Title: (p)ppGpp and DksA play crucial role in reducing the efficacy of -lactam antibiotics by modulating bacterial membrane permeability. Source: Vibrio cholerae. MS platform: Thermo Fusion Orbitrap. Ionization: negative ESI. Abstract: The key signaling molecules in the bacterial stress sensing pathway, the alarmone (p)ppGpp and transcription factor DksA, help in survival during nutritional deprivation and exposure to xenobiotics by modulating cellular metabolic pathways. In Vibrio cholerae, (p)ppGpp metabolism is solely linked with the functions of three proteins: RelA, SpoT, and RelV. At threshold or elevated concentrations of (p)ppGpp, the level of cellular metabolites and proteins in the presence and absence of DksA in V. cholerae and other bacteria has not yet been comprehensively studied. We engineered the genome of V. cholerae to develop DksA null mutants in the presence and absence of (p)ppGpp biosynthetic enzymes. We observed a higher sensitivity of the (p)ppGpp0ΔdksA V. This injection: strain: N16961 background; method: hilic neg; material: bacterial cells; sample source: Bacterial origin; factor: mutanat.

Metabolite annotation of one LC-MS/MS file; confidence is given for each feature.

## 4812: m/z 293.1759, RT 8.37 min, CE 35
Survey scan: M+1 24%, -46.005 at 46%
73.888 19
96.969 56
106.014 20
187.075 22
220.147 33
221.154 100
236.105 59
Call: Ion formula C17H25O4-; adduct and structure open. Estimated probability 1.00.
Peaks:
  236.105 = C13H16O4-•
  221.154 = C14H21O2-
  220.147 = C14H20O2-•

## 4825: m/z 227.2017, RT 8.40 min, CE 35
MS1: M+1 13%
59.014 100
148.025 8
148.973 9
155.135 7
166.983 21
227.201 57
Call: Likely formula C14H28O2 ([M-H]-, ion C14H27O2-). Class: Fatty Acyls. Estimated probability 0.94.
Peaks:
  227.201 = C14H27O2- precursor
  59.014 = C2H3O2-
Ranked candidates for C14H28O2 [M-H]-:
  Dodecyl acetate, CCCCCCCCCCCCOC(C)=O, p=0.11
  Myristic acid, CCCCCCCCCCCCCC(=O)O, p=0.10
  other, p=0.79

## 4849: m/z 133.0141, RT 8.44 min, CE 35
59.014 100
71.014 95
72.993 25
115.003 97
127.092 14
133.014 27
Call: Ion formula C4H5O5-; adduct and structure open. Estimated probability 1.00.
Peaks:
  133.014 = C4H5O5- precursor
  115.003 = C4H3O4-
  72.993 = C2HO3-
  71.014 = C3H3O2-
  59.014 = C2H3O2-

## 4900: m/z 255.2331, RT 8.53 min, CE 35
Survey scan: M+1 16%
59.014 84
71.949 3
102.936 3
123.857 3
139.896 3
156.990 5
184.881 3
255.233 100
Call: Ion formula C16H31O2-; adduct and structure open. Estimated probability 1.00.
Peaks:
  255.233 = C16H31O2- precursor
  59.014 = C2H3O2-
Ranked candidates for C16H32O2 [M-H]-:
  Tetradecyl acetate, CCCCCCCCCCCCCCOC(C)=O, p=0.13
  other, p=0.87

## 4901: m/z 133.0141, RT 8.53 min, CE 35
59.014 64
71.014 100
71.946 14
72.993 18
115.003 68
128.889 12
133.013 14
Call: Ion formula C4H5O5-; adduct and structure open. Estimated probability 1.00.
Peaks:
  133.013 = C4H5O5- precursor
  115.003 = C4H3O4-
  72.993 = C2HO3-
  71.014 = C3H3O2-
  59.014 = C2H3O2-

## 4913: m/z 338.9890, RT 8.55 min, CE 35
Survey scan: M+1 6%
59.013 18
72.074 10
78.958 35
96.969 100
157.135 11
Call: Likely formula C6H14O12P2 ([M-H]-, ion C6H13O12P2-). Class: Organooxygen compounds. Estimated probability 0.79.
Peaks:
  96.969 = H2O4P-
  78.958 = O3P-
  59.013 = C2H3O2-
Ranked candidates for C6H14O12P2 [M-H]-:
  1,6-di-O-phosphono-fructose, O=C(COP(=O)(O)O)C(O)C(O)C(O)COP(=O)(O)O, p=0.23
  Fosfructose, O=P(O)(O)OCC1OC(O)(COP(=O)(O)O)C(O)C1O, p=0.11
  Glucose-1,6-diphosphate, O=P(O)(O)OCC1OC(OP(=O)(O)O)C(O)C(O)C1O, p=0.09
  Fructose 2,6-bisphosphate, O=P(O)(O)OCC1OC(CO)(OP(=O)(O)O)C(O)C1O, p=0.05
  other, p=0.52

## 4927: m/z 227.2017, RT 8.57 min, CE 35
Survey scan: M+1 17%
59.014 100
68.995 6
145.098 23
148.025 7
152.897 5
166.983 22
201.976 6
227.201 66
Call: Likely formula C14H28O2 ([M-H]-, ion C14H27O2-). Class: Fatty Acyls. Estimated probability 0.95.
Peaks:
  227.201 = C14H27O2- precursor
  59.014 = C2H3O2-
Ranked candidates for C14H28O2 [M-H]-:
  Myristic acid, CCCCCCCCCCCCCC(=O)O, p=0.29
  Dodecyl acetate, CCCCCCCCCCCCOC(C)=O, p=0.12
  other, p=0.59

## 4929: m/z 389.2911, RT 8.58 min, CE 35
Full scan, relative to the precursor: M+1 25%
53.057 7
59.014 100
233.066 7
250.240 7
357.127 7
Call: Ion formula C21H41O6-; adduct and structure open. Estimated probability 0.92.
Peaks:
  59.014 = C2H3O2-

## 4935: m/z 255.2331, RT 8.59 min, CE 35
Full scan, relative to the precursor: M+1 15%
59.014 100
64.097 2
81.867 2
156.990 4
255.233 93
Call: Likely formula C16H32O2 ([M-H]-, ion C16H31O2-). Class: Fatty Acyls. Estimated probability 0.94.
Peaks:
  255.233 = C16H31O2- precursor
  59.014 = C2H3O2-
Ranked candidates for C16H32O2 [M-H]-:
  Palmitic acid, CCCCCCCCCCCCCCCC(=O)O, p=0.30
  Tetradecyl acetate, CCCCCCCCCCCCCCOC(C)=O, p=0.07
  other, p=0.63

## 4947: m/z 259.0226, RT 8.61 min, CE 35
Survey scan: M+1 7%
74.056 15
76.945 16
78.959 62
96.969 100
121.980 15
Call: Likely formula C6H13O9P ([M-H]-, ion C6H12O9P-). Class: Organooxygen compounds. Estimated probability 0.98.
Peaks:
  96.969 = H2O4P-
  78.959 = O3P-
Ranked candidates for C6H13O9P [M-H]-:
  Glucose 6-phosphate, O=CC(O)C(O)C(O)C(O)COP(=O)(O)O, p=0.36
  other, p=0.64

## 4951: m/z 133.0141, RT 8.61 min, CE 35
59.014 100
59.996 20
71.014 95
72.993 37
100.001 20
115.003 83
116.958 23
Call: Ion formula C4H5O5-; adduct and structure open. Estimated probability 1.00.
Peaks:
  115.003 = C4H3O4-
  72.993 = C2HO3-
  71.014 = C3H3O2-
  59.014 = C2H3O2-

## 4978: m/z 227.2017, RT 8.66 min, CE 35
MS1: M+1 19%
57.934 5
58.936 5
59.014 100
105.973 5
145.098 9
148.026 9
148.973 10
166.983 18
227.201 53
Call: Likely formula C14H28O2 ([M-H]-, ion C14H27O2-). Class: Fatty Acyls. Estimated probability 0.92.
Peaks:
  227.201 = C14H27O2- precursor
  59.014 = C2H3O2-
Ranked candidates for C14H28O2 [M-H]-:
  Dodecyl acetate, CCCCCCCCCCCCOC(C)=O, p=0.11
  Myristic acid, CCCCCCCCCCCCCC(=O)O, p=0.10
  other, p=0.79

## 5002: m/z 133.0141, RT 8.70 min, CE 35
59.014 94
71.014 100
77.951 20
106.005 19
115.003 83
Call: Ion formula C4H5O5-; adduct and structure open. Estimated probability 1.00.
Peaks:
  115.003 = C4H3O4-
  71.014 = C3H3O2-
  59.014 = C2H3O2-

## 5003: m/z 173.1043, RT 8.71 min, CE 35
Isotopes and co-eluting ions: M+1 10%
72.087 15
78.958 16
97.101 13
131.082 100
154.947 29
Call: Likely formula C6H14N4O2 ([M-H]-, ion C6H13N4O2-). Estimated probability 0.95.
Peaks:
  131.082 = C5H11N2O2-
Ranked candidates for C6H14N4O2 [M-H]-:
  Arginine, NC(N)=NCCCC(N)C(=O)O, p=0.13
  other, p=0.87

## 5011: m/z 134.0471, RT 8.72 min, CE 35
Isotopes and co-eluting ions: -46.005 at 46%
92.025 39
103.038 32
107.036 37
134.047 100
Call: Ion formula C5H4N5-; adduct and structure open. Estimated probability 1.00.
Peaks:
  134.047 = C5H4N5- precursor
  107.036 = C4H3N4-
  92.025 = C4H2N3-

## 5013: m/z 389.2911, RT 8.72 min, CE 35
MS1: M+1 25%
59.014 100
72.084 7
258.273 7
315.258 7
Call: Ion formula C21H41O6-; adduct and structure open. Estimated probability 0.92.
Peaks:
  59.014 = C2H3O2-

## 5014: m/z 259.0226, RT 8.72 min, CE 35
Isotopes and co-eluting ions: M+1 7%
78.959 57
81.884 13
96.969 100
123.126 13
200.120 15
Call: Likely formula C6H13O9P ([M-H]-, ion C6H12O9P-). Class: Organooxygen compounds. Estimated probability 0.98.
Peaks:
  96.969 = H2O4P-
  78.959 = O3P-
Ranked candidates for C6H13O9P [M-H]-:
  Glucose 6-phosphate, O=CC(O)C(O)C(O)C(O)COP(=O)(O)O, p=0.26
  other, p=0.74

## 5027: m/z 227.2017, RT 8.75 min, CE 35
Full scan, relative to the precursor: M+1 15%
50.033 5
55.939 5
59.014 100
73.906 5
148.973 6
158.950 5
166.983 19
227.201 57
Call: Likely formula C14H28O2 ([M-H]-, ion C14H27O2-). Class: Fatty Acyls. Estimated probability 0.93.
Peaks:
  227.201 = C14H27O2- precursor
  59.014 = C2H3O2-
Ranked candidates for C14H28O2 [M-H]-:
  Dodecyl acetate, CCCCCCCCCCCCOC(C)=O, p=0.11
  Myristic acid, CCCCCCCCCCCCCC(=O)O, p=0.10
  other, p=0.79

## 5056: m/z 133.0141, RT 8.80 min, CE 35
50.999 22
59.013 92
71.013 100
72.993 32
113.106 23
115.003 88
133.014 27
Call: Ion formula C4H5O5-; adduct and structure open. Estimated probability 1.00.
Peaks:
  133.014 = C4H5O5- precursor
  115.003 = C4H3O4-
  72.993 = C2HO3-
  71.013 = C3H3O2-
  59.013 = C2H3O2-

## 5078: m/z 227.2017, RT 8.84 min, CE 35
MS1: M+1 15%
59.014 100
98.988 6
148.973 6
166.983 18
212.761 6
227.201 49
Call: Likely formula C14H28O2 ([M-H]-, ion C14H27O2-). Class: Fatty Acyls. Estimated probability 0.94.
Peaks:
  227.201 = C14H27O2- precursor
  59.014 = C2H3O2-
Ranked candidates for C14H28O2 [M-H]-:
  Dodecyl acetate, CCCCCCCCCCCCOC(C)=O, p=0.11
  Myristic acid, CCCCCCCCCCCCCC(=O)O, p=0.10
  other, p=0.79

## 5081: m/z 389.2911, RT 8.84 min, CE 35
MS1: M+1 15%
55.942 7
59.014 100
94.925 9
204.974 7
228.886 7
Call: Ion formula C21H41O6-; adduct and structure open. Estimated probability 0.91.
Peaks:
  59.014 = C2H3O2-

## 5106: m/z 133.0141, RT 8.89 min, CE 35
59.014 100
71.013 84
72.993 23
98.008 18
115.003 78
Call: Ion formula C4H5O5-; adduct and structure open. Estimated probability 1.00.
Peaks:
  115.003 = C4H3O4-
  72.993 = C2HO3-
  71.013 = C3H3O2-
  59.014 = C2H3O2-

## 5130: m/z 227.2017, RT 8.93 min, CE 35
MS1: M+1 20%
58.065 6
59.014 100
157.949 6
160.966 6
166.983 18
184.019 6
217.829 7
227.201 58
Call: Likely formula C14H28O2 ([M-H]-, ion C14H27O2-). Estimated probability 0.95.
Peaks:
  227.201 = C14H27O2- precursor
  59.014 = C2H3O2-
Ranked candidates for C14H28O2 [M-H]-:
  Dodecyl acetate, CCCCCCCCCCCCOC(C)=O, p=0.25
  other, p=0.75

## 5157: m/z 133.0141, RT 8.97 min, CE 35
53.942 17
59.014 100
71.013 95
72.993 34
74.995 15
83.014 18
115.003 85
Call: Ion formula C4H5O5-; adduct and structure open. Estimated probability 1.00.
Peaks:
  115.003 = C4H3O4-
  72.993 = C2HO3-
  71.013 = C3H3O2-
  59.014 = C2H3O2-

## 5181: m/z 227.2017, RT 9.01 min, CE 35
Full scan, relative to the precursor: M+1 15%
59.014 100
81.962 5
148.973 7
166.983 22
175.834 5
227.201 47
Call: Likely formula C14H28O2 ([M-H]-, ion C14H27O2-). Class: Fatty Acyls. Estimated probability 0.94.
Peaks:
  227.201 = C14H27O2- precursor
  59.014 = C2H3O2-
Ranked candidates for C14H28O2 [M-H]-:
  Dodecyl acetate, CCCCCCCCCCCCOC(C)=O, p=0.11
  Myristic acid, CCCCCCCCCCCCCC(=O)O, p=0.10
  other, p=0.79

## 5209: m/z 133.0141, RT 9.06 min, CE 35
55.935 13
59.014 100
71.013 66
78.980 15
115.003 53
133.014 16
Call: Ion formula C4H5O5-; adduct and structure open. Estimated probability 1.00.
Peaks:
  133.014 = C4H5O5- precursor
  115.003 = C4H3O4-
  71.013 = C3H3O2-
  59.014 = C2H3O2-

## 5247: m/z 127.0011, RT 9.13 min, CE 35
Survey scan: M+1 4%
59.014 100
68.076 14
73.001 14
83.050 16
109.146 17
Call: Ion formula C3H4NaO4-; adduct and structure open. This ion alone may not settle the call. Estimated probability 0.90.
Peaks:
  59.014 = C2H3O2-

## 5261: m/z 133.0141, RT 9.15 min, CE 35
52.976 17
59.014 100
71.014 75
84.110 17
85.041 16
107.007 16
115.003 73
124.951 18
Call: Ion formula C4H5O5-; adduct and structure open. Estimated probability 1.00.
Peaks:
  115.003 = C4H3O4-
  71.014 = C3H3O2-
  59.014 = C2H3O2-

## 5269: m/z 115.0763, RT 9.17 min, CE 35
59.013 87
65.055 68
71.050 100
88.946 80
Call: Ion formula C6H11O2-; adduct and structure open. Estimated probability 0.93.
Peaks:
  71.050 = C4H7O-
  59.013 = C2H3O2-
